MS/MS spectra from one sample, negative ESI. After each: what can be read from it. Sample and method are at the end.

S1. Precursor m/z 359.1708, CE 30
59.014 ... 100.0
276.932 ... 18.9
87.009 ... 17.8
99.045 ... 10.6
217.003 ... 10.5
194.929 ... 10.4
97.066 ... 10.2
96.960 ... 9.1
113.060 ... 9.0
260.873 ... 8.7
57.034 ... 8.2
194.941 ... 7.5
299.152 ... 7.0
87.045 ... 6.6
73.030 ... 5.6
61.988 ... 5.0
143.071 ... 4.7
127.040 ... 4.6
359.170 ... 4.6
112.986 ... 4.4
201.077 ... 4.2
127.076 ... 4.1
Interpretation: Ion formula C17H27O8-; adduct and structure open. Estimated probability 0.98. RT 26.6 min.
Fragment ions: 57.034 C3H5O- | 59.014 C2H3O2- | 73.030 C3H5O2- | 87.009 C3H3O3- | 87.045 C4H7O2- | 97.066 C6H9O- | 99.045 C5H7O2- | 113.060 C6H9O2- | 127.040 C6H7O3- | 127.076 C7H11O2- | 143.071 C7H11O3- | 201.077 C9H13O5- | 359.170 C17H27O8- precursor

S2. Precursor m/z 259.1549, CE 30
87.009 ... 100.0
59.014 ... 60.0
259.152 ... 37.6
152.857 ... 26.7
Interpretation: Ion formula C13H23O5-; adduct and structure open. Estimated probability 0.90. RT 26.6 min.
Fragment ions: 59.014 C2H3O2- | 87.009 C3H3O3- | 259.152 C13H23O5- precursor

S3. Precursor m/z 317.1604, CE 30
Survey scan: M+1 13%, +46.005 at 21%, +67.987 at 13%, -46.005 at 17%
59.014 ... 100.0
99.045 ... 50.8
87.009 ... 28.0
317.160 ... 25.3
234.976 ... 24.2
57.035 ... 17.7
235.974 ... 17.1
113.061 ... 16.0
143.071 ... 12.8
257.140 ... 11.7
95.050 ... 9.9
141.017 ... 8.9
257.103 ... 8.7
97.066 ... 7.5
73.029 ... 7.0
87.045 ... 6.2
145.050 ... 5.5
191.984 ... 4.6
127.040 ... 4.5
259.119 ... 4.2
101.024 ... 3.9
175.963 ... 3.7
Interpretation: Best ion formula, uncertain: C15H25O7-. Estimated probability 0.84. RT 26.6 min.
Fragment ions: 57.035 C3H5O- | 59.014 C2H3O2- | 73.029 C3H5O2- | 87.009 C3H3O3- | 87.045 C4H7O2- | 95.050 C6H7O- | 97.066 C6H9O- | 99.045 C5H7O2- | 113.061 C6H9O2- | 127.040 C6H7O3- | 143.071 C7H11O3- | 145.050 C6H9O4- | 257.103 C12H17O6- loss of C3H8O | 257.140 C13H21O5- loss of C2H4O2 | 259.119 C12H19O6- loss of C3H6O | 317.160 C15H25O7- precursor

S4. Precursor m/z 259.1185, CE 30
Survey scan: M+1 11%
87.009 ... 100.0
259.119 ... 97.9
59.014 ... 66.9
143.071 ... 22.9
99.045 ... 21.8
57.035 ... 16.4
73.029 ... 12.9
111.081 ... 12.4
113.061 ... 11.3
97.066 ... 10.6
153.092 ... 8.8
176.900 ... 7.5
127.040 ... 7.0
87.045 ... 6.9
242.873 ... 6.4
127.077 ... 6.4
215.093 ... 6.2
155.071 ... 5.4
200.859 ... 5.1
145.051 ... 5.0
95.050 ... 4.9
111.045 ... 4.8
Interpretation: Ion formula C12H19O6-; adduct and structure open. Estimated probability 0.99. RT 26.6 min.
Fragment ions: 57.035 C3H5O- | 59.014 C2H3O2- | 73.029 C3H5O2- | 87.009 C3H3O3- | 87.045 C4H7O2- | 95.050 C6H7O- | 97.066 C6H9O- | 99.045 C5H7O2- | 111.045 C6H7O2- | 111.081 C7H11O- | 113.061 C6H9O2- | 127.040 C6H7O3- | 127.077 C7H11O2- | 143.071 C7H11O3- | 145.051 C6H9O4- | 153.092 C9H13O2- | 155.071 C8H11O3- | 259.119 C12H19O6- precursor

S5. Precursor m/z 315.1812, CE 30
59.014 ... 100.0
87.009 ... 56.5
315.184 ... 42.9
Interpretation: Ion formula C16H27O6-; adduct and structure open. Estimated probability 0.99. RT 26.6 min.
Fragment ions: 59.014 C2H3O2- | 87.009 C3H3O3- | 315.184 C16H27O6- precursor

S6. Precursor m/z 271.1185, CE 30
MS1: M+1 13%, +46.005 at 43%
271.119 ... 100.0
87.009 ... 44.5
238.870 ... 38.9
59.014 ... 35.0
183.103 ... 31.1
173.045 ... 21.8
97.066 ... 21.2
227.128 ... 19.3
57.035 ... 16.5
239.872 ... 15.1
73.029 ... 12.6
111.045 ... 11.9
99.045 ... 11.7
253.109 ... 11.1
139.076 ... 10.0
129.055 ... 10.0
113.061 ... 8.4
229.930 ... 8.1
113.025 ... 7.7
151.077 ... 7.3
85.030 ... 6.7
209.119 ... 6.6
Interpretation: Ion formula C13H19O6-; adduct and structure open. Another ion of the same compound would help confirm this. Estimated probability 0.92. RT 26.6 min.
Fragment ions: 57.035 C3H5O- | 59.014 C2H3O2- | 73.029 C3H5O2- | 85.030 C4H5O2- | 87.009 C3H3O3- | 97.066 C6H9O- | 99.045 C5H7O2- | 111.045 C6H7O2- | 113.025 C5H5O3- | 113.061 C6H9O2- | 129.055 C6H9O3- | 139.076 C8H11O2- | 151.077 C9H11O2- | 173.045 C7H9O5- loss of C6H10O | 183.103 C10H15O3- loss of C3H4O3 | 209.119 C12H17O3- loss of CH2O3 | 227.128 C12H19O4- loss of CO2 | 271.119 C13H19O6- precursor

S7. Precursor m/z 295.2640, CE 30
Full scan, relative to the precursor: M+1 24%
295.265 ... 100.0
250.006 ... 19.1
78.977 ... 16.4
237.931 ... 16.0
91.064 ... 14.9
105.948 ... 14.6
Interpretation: Not annotated. RT 26.6 min.

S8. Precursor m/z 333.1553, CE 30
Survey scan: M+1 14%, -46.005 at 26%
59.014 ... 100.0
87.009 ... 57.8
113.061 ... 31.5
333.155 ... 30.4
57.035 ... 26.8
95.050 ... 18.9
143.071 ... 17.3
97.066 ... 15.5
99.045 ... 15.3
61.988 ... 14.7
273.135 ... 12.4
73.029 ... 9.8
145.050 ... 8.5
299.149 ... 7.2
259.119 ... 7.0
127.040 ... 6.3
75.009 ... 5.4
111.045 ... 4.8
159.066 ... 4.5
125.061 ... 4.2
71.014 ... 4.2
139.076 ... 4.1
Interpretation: Ion formula C15H25O8-; adduct and structure open. Estimated probability 0.93. RT 26.7 min.
Fragment ions: 57.035 C3H5O- | 59.014 C2H3O2- | 71.014 C3H3O2- | 73.029 C3H5O2- | 75.009 C2H3O3- | 87.009 C3H3O3- | 95.050 C6H7O- | 97.066 C6H9O- | 99.045 C5H7O2- | 111.045 C6H7O2- | 113.061 C6H9O2- | 125.061 C7H9O2- | 127.040 C6H7O3- | 139.076 C8H11O2- | 143.071 C7H11O3- | 145.050 C6H9O4- | 159.066 C7H11O4- | 259.119 C12H19O6- loss of C3H6O2 | 273.135 C13H21O6- loss of C2H4O2 | 333.155 C15H25O8- precursor

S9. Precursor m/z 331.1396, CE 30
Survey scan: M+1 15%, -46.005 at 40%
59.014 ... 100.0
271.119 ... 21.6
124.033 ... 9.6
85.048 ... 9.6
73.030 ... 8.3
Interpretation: Ion formula C15H23O8-; adduct and structure open. Estimated probability 0.99. RT 26.7 min.
Fragment ions: 59.014 C2H3O2- | 73.030 C3H5O2- | 271.119 C13H19O6- loss of C2H4O2

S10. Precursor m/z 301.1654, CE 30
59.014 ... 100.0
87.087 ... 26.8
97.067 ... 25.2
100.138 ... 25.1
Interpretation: Ion formula C15H25O6-; adduct and structure open. Estimated probability 0.98. RT 26.7 min.
Fragment ions: 59.014 C2H3O2- | 97.067 C6H9O-

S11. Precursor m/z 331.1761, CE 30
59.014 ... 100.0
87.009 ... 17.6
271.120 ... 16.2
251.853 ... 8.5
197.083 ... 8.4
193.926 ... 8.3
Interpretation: Ion formula C16H27O7-; adduct and structure open. Estimated probability 0.98. RT 26.7 min.
Fragment ions: 59.014 C2H3O2- | 87.009 C3H3O3-

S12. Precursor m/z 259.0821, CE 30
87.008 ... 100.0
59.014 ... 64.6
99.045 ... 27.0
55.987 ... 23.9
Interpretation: Ion formula C11H15O7-; adduct and structure open. Estimated probability 0.99. RT 26.7 min.
Structure candidates for C11H16O7 [M-H]-, most likely first: 18% CC(=O)C1(O)OC(C)C(O)(C(C)=O)C1(O)C(C)=O | 5% CC(=O)OC1C(C)OC(O)(C(C)=O)C1(O)C(C)=O | 4% 5,5-diacetyl-2,3,4-trihydroxy-6-oxoheptanal, CC(=O)C(C(C)=O)(C(C)=O)C(O)C(O)C(O)C=O | 73% something else
Fragment ions: 59.014 C2H3O2- | 87.008 C3H3O3- | 99.045 C5H7O2-

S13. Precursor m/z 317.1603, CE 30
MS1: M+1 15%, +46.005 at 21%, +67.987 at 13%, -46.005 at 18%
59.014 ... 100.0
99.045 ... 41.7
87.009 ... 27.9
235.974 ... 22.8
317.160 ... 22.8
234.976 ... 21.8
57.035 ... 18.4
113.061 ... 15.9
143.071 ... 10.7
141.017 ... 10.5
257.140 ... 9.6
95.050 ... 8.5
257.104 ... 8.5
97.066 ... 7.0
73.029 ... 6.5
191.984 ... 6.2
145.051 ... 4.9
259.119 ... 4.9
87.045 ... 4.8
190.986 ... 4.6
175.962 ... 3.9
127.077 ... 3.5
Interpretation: Best ion formula, uncertain: C15H25O7-. Estimated probability 0.84. RT 26.7 min.
Fragment ions: 57.035 C3H5O- | 59.014 C2H3O2- | 73.029 C3H5O2- | 87.009 C3H3O3- | 87.045 C4H7O2- | 95.050 C6H7O- | 97.066 C6H9O- | 99.045 C5H7O2- | 113.061 C6H9O2- | 143.071 C7H11O3- | 145.051 C6H9O4- | 257.104 C12H17O6- loss of C3H8O | 257.140 C13H21O5- loss of C2H4O2 | 259.119 C12H19O6- loss of C3H6O | 317.160 C15H25O7- precursor

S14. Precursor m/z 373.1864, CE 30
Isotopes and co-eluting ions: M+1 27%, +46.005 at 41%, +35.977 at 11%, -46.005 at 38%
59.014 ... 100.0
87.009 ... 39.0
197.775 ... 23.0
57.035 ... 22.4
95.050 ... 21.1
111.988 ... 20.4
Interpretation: Ion formula C18H29O8-; adduct and structure open. Estimated probability 0.98. RT 26.7 min.
Fragment ions: 57.035 C3H5O- | 59.014 C2H3O2- | 87.009 C3H3O3- | 95.050 C6H7O-

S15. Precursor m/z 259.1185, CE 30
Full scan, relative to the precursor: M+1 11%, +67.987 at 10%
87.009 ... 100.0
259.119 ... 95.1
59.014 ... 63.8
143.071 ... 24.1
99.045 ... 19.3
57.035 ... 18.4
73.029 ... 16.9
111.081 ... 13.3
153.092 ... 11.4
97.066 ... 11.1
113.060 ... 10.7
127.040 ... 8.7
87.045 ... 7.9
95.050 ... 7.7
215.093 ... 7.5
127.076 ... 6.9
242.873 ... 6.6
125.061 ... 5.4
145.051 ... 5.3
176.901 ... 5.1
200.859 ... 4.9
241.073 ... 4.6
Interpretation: Ion formula C12H19O6-; adduct and structure open. Estimated probability 1.00. RT 26.7 min.
Fragment ions: 57.035 C3H5O- | 59.014 C2H3O2- | 73.029 C3H5O2- | 87.009 C3H3O3- | 87.045 C4H7O2- | 95.050 C6H7O- | 97.066 C6H9O- | 99.045 C5H7O2- | 111.081 C7H11O- | 113.060 C6H9O2- | 125.061 C7H9O2- | 127.040 C6H7O3- | 127.076 C7H11O2- | 143.071 C7H11O3- | 145.051 C6H9O4- | 153.092 C9H13O2- | 215.093 C10H15O5- loss of C2H4O | 259.119 C12H19O6- precursor

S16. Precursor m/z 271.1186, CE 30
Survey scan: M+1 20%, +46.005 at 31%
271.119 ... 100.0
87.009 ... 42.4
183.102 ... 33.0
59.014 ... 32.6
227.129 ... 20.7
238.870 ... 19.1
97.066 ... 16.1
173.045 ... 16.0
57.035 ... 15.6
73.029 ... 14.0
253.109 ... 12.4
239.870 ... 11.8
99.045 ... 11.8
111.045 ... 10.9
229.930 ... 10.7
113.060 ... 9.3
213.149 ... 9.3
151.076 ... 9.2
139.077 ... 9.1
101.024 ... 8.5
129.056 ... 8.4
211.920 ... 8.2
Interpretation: Ion formula C13H19O6-; adduct and structure open. Estimated probability 0.98. RT 26.7 min.
Fragment ions: 57.035 C3H5O- | 59.014 C2H3O2- | 73.029 C3H5O2- | 87.009 C3H3O3- | 97.066 C6H9O- | 99.045 C5H7O2- | 101.024 C4H5O3- | 111.045 C6H7O2- | 113.060 C6H9O2- | 129.056 C6H9O3- | 139.077 C8H11O2- | 151.076 C9H11O2- | 173.045 C7H9O5- loss of C6H10O | 183.102 C10H15O3- loss of C3H4O3 | 227.129 C12H19O4- loss of CO2 | 253.109 C13H17O5- loss of H2O | 271.119 C13H19O6- precursor

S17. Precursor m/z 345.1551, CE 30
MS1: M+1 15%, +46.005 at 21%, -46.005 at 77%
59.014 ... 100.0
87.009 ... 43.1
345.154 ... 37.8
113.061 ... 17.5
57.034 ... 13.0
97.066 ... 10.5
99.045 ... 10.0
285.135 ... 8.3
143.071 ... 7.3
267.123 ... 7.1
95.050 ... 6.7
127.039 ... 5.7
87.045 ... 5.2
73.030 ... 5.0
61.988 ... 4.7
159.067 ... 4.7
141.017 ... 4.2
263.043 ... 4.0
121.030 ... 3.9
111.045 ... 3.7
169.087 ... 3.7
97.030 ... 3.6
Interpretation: Ion formula C16H25O8-; adduct and structure open. Estimated probability 0.99. RT 26.7 min.
Fragment ions: 57.034 C3H5O- | 59.014 C2H3O2- | 73.030 C3H5O2- | 87.009 C3H3O3- | 87.045 C4H7O2- | 95.050 C6H7O- | 97.066 C6H9O- | 99.045 C5H7O2- | 113.061 C6H9O2- | 127.039 C6H7O3- | 143.071 C7H11O3- | 159.067 C7H11O4- | 267.123 C14H19O5- loss of C2H6O3 | 285.135 C14H21O6- loss of C2H4O2 | 345.154 C16H25O8- precursor

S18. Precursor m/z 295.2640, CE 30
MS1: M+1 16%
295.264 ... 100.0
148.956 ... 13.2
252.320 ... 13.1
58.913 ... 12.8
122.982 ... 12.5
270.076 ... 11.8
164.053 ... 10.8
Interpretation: Not annotated. RT 26.7 min.

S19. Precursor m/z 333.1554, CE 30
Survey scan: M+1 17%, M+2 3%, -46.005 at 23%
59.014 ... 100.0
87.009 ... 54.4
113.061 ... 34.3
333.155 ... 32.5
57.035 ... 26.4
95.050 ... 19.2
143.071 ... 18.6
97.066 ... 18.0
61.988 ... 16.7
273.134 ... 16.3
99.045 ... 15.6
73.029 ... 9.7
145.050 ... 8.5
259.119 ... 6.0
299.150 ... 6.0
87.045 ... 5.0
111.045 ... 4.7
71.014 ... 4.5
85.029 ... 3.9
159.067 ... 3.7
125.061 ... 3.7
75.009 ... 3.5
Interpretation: Ion formula C15H25O8-; adduct and structure open. Estimated probability 0.93. RT 26.8 min.
Fragment ions: 57.035 C3H5O- | 59.014 C2H3O2- | 71.014 C3H3O2- | 73.029 C3H5O2- | 87.009 C3H3O3- | 87.045 C4H7O2- | 95.050 C6H7O- | 97.066 C6H9O- | 99.045 C5H7O2- | 111.045 C6H7O2- | 113.061 C6H9O2- | 143.071 C7H11O3- | 145.050 C6H9O4- | 259.119 C12H19O6- loss of C3H6O2 | 273.134 C13H21O6- loss of C2H4O2 | 333.155 C15H25O8- precursor

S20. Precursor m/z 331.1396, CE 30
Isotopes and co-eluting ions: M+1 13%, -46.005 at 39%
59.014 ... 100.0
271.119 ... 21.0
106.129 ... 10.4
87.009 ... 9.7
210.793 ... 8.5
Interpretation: Ion formula C15H23O8-; adduct and structure open. Estimated probability 0.99. RT 26.8 min.
Fragment ions: 59.014 C2H3O2- | 87.009 C3H3O3- | 271.119 C13H19O6- loss of C2H4O2

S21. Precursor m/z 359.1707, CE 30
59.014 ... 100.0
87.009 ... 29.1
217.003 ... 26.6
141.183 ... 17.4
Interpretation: Ion formula C17H27O8-; adduct and structure open. Estimated probability 0.90. RT 26.8 min.
Fragment ions: 59.014 C2H3O2- | 87.009 C3H3O3-

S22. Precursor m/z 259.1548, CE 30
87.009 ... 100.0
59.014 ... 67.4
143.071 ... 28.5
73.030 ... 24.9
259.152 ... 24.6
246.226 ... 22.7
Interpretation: Ion formula C13H23O5-; adduct and structure open. Estimated probability 1.00. RT 26.8 min.
Fragment ions: 59.014 C2H3O2- | 73.030 C3H5O2- | 87.009 C3H3O3- | 143.071 C7H11O3-

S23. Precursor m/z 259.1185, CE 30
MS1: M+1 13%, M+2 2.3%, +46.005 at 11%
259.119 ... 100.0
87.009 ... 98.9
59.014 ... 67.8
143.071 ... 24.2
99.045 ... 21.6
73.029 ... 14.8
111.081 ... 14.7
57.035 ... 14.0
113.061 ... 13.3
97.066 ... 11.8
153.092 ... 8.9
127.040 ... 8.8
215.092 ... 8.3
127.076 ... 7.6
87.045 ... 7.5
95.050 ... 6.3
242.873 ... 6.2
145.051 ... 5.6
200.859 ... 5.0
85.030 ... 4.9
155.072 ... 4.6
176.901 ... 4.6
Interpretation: Ion formula C12H19O6-; adduct and structure open. Estimated probability 1.00. RT 26.8 min.
Fragment ions: 57.035 C3H5O- | 59.014 C2H3O2- | 73.029 C3H5O2- | 85.030 C4H5O2- | 87.009 C3H3O3- | 87.045 C4H7O2- | 95.050 C6H7O- | 97.066 C6H9O- | 99.045 C5H7O2- | 111.081 C7H11O- | 113.061 C6H9O2- | 127.040 C6H7O3- | 127.076 C7H11O2- | 143.071 C7H11O3- | 145.051 C6H9O4- | 153.092 C9H13O2- | 155.072 C8H11O3- | 215.092 C10H15O5- loss of C2H4O | 259.119 C12H19O6- precursor

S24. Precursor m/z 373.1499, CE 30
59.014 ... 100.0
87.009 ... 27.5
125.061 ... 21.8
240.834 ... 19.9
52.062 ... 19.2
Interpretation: Ion formula C17H25O9-; adduct and structure open. Estimated probability 0.95. RT 26.8 min.
Fragment ions: 59.014 C2H3O2- | 87.009 C3H3O3- | 125.061 C7H9O2-

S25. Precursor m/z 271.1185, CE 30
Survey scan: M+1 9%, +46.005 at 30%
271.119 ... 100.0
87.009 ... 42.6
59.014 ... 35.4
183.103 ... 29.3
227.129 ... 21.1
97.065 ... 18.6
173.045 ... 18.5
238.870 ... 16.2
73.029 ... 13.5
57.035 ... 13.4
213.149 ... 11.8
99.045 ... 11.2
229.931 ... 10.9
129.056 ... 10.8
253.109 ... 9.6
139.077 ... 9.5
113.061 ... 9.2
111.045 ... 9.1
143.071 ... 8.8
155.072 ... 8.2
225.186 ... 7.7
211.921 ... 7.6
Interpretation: Ion formula C13H19O6-; adduct and structure open. Estimated probability 0.98. RT 26.8 min.
Fragment ions: 57.035 C3H5O- | 59.014 C2H3O2- | 73.029 C3H5O2- | 87.009 C3H3O3- | 97.065 C6H9O- | 99.045 C5H7O2- | 111.045 C6H7O2- | 113.061 C6H9O2- | 129.056 C6H9O3- | 139.077 C8H11O2- | 143.071 C7H11O3- | 155.072 C8H11O3- | 173.045 C7H9O5- loss of C6H10O | 183.103 C10H15O3- loss of C3H4O3 | 227.129 C12H19O4- loss of CO2 | 253.109 C13H17O5- loss of H2O | 271.119 C13H19O6- precursor

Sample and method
Species: Caenorhabditis elegans
Mass spectrometer: Thermo Orbitrap ID-X Tribrid
Run details: material: whole worms (day 1 adults); medium: NGM plates with OP50, 51 mM NaCl; time: day 1 adult; genotype: wild type; method: negative mode lipidomics, C18; chromatography: Reversed phase; Thermo Accucore Vanquish C18+ UHPLC (100 x 2.1mm, 1.5um)
Data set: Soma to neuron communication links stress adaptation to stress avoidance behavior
